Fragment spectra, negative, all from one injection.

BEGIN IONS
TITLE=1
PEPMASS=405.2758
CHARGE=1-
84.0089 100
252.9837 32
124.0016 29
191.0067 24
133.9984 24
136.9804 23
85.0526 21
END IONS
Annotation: Unknown. tR 13.6 min. CE 30.

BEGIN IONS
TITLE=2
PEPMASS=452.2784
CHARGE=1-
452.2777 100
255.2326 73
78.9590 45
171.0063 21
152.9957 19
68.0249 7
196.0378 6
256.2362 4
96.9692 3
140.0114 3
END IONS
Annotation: lysophosphatidylethanolamine; LPE 16:0; C21H44NO7P; [M-H]-. The spectrum gives chain length, not branching or attachment site. tR 13.4 min. CE 30.
Fragment ions: 452.2777: precursor | 255.2326: C16H31O2- | 196.0378: C5H11NO5P- | 171.0063: C3H8O6P- | 152.9957: C3H6O5P- | 140.0114: C2H7NO4P- | 96.9692: H2O4P- | 78.9590: O3P-

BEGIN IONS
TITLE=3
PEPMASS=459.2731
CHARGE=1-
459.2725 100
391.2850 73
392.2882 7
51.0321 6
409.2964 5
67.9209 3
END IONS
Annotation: Composition C25H40NaO6-; not identified further. Another ion of the same compound would help confirm this. tR 12.6 min. CE 30.
Fragment ions: 459.2725: precursor | 391.2850: C24H39O4- (loss of CHNaO2)

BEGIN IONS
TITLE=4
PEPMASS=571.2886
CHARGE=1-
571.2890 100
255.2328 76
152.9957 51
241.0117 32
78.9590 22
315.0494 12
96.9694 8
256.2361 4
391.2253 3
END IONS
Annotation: Fragments are those of a lysophosphatidylinositol. Mass fits LPI 16:0, C25H49O12P, as [M-H]-. Branching and the place of the chain on the backbone are not determined. tR 13.9 min. CE 30.
Fragment ions: 571.2890: precursor | 391.2253: C19H36O6P- | 315.0494: C9H16O10P- | 255.2328: C16H31O2- | 241.0117: C6H10O8P- | 152.9957: C3H6O5P- | 96.9694: H2O4P- | 78.9590: O3P-

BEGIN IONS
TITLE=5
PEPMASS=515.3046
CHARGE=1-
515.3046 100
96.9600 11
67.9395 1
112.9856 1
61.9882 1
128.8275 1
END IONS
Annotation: Ion C27H47O7S-, likely [M-H]- of C27H48O7S; structure open. Class: Steroids and steroid derivatives. tR 12.4 min. CE 30.
Fragment ions: 515.3046: precursor | 96.9600: HO4S-
Structure candidates for C27H48O7S [M-H]-, most likely first: 0.15 CC(CO)CCCC(C)C1CCC2C3C(O)CC4C(O)C(OS(=O)(=O)O)CCC4(C)C3CCC12C | 0.11 CC(CCCC(C)C1CCC2C3C(O)CC4C(O)C(O)CCC4(C)C3CCC12C)COS(=O)(=O)O | 0.06 CC(C)C(CCC(C)C1CC(O)C2C3CC(O)C4CC(O)CCC4(C)C3CCC12C)OS(=O)(=O)O | 0.04 CC(CCCC(C)C1CCC2C1(C)CCC1C3(C)CCC(O)CC3CC(O)C12O)COS(=O)(=O)O | 0.64 something else

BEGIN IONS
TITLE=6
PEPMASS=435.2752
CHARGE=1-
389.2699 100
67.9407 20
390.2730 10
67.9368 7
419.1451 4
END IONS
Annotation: Composition C25H39O6-; not identified further. tR 12.9 min. CE 30.
Fragment ions: 389.2699: C24H37O4- (loss of CH2O2)

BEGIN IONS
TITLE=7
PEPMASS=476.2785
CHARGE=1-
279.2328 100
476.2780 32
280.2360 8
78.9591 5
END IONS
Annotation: Level 3: LPE 18:2 | C23H44NO7P | [M-H]-. tR 13.0 min. CE 30.
Fragment ions: 476.2780: precursor | 279.2328: C18H31O2- | 78.9591: O3P-

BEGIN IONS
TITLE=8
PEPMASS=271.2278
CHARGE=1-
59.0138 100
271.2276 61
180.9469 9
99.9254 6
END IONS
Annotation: Composition C16H31O3-; not identified further. Class: Fatty Acyls. tR 14.2 min. CE 30.
Fragment ions: 271.2276: precursor | 59.0138: C2H3O2-

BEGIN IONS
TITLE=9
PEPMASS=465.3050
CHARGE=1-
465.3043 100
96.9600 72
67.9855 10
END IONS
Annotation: Composition C27H45O4S-; not identified further. Class: Steroids and steroid derivatives. tR 18.3 min. CE 30.
Fragment ions: 465.3043: precursor | 96.9600: HO4S-

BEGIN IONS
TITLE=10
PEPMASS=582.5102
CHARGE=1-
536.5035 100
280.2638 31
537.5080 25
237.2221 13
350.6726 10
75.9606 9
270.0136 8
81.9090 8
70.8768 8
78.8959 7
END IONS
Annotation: Composition C35H68NO5-; not identified further. Class: Sphingolipids. tR 14.7 min. CE 30.
Fragment ions: 536.5035: C34H66NO3- (loss of CH2O2) | 280.2638: C18H34NO- | 237.2221: C16H29O-

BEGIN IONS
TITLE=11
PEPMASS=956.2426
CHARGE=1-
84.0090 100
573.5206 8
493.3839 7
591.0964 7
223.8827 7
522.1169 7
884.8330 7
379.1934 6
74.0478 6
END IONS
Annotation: No annotation. tR 13.7 min. CE 30.

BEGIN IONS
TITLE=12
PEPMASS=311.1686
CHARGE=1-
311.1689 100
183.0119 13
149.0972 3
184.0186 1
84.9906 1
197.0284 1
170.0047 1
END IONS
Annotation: Ion C17H27O3S-, likely [M-H]- of C17H28O3S; structure open. Class: Benzene and substituted derivatives. tR 13.9 min. CE 30.
Fragment ions: 311.1689: precursor | 197.0284: C9H9O3S- | 183.0119: C8H7O3S- | 149.0972: C10H13O-
Structure candidates for C17H28O3S [M-H]-, most likely first: 0.13 4-undecan-3-ylbenzenesulfonic acid, CCCCCCCCC(CC)c1ccc(S(=O)(=O)O)cc1 | 0.11 4-undecan-6-ylbenzenesulfonic acid, CCCCCC(CCCCC)c1ccc(S(=O)(=O)O)cc1 | 0.07 C11-LAS, CCCCCCC(CCCC)c1ccc(S(=O)(=O)O)cc1 | 0.07 4-undecan-2-ylbenzenesulfonic acid, CCCCCCCCCC(C)c1ccc(S(=O)(=O)O)cc1 | 0.62 something else

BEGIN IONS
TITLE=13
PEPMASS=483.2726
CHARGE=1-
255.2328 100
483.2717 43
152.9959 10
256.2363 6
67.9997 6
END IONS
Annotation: lysophosphatidylglycerol; LPG 16:0; C22H45O9P; [M-H]-. Branching and the place of the chain on the backbone are not determined. tR 14.3 min. CE 30.
Fragment ions: 483.2717: precursor | 255.2328: C16H31O2- | 152.9959: C3H6O5P-

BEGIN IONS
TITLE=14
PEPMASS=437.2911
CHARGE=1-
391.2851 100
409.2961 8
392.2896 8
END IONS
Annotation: Composition C25H41O6-; not identified further. Class: Steroids and steroid derivatives. tR 12.5 min. CE 30.
Fragment ions: 409.2961: C24H41O5- (loss of CO) | 391.2851: C24H39O4- (loss of CH2O2)

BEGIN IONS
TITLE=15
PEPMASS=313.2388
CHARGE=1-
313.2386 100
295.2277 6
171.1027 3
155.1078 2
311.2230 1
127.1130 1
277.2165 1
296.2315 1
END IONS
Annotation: Level 3: related to FA 18:2;O, with +H2O (+18.0106 Da). That gives C18H33O4-. Likely change: water added: a hydrated form, or a less dehydrated ion of the same compound. The scaffold is a hypothesis. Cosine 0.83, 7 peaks. tR 12.5 min. CE 30.
Fragment ions: 313.2386: precursor | 295.2277: C18H31O3- (loss of H2O) | 277.2165: C18H29O2- (loss of 2 H2O) | 171.1027: C9H15O3- | 155.1078: C9H15O2- | 127.1130: C8H15O-

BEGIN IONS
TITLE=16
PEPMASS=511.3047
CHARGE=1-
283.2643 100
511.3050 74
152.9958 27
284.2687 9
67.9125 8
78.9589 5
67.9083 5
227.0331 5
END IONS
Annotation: [M-H]- of LPG 18:0, C24H49O9P (rule-based lipid annotation). Branching and the place of the chain on the backbone are not determined. tR 13.0 min. CE 30.
Fragment ions: 511.3050: precursor | 283.2643: C18H35O2- | 227.0331: C6H12O7P- | 152.9958: C3H6O5P- | 78.9589: O3P-

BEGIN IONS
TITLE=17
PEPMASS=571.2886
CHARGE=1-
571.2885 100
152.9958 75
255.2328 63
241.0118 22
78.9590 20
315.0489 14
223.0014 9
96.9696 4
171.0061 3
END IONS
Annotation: LPI 16:0, C25H49O12P, [M-H]-; lysophosphatidylinositol by its class-specific fragments. tR 13.3 min. CE 30.
Fragment ions: 571.2885: precursor | 315.0489: C9H16O10P- | 255.2328: C16H31O2- | 241.0118: C6H10O8P- | 223.0014: C6H8O7P- | 171.0061: C3H8O6P- | 152.9958: C3H6O5P- | 96.9696: H2O4P- | 78.9590: O3P-

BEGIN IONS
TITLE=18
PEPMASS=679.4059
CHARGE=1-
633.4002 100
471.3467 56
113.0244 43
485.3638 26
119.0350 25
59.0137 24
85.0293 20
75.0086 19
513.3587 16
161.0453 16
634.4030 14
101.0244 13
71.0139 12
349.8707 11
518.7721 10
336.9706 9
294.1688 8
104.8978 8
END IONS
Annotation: Composition C37H59O11-; not identified further. tR 12.4 min. CE 30.
Fragment ions: 633.4002: C36H57O9- (loss of CH2O2) | 513.3587: C32H49O5- | 485.3638: C31H49O4- | 471.3467: C30H47O4- | 161.0453: C6H9O5- | 119.0350: C4H7O4- | 113.0244: C5H5O3- | 101.0244: C4H5O3- | 85.0293: C4H5O2- | 75.0086: C2H3O3- | 71.0139: C3H3O2- | 59.0137: C2H3O2-

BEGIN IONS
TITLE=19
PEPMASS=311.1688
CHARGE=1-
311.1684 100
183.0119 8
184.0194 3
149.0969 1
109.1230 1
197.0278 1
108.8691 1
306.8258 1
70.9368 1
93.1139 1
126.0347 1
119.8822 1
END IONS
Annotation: Ion C17H27O3S-, likely [M-H]- of C17H28O3S; structure open. Class: Benzene and substituted derivatives. tR 14.4 min. CE 30.
Fragment ions: 311.1684: precursor | 197.0278: C9H9O3S- | 184.0194: C8H8O3S-• | 183.0119: C8H7O3S- | 149.0969: C10H13O-
Structure candidates for C17H28O3S [M-H]-, most likely first: 0.19 4-undecan-2-ylbenzenesulfonic acid, CCCCCCCCCC(C)c1ccc(S(=O)(=O)O)cc1 | 0.81 something else

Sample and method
Acquired on: Thermo Scientific Q Exactive Plus
Repository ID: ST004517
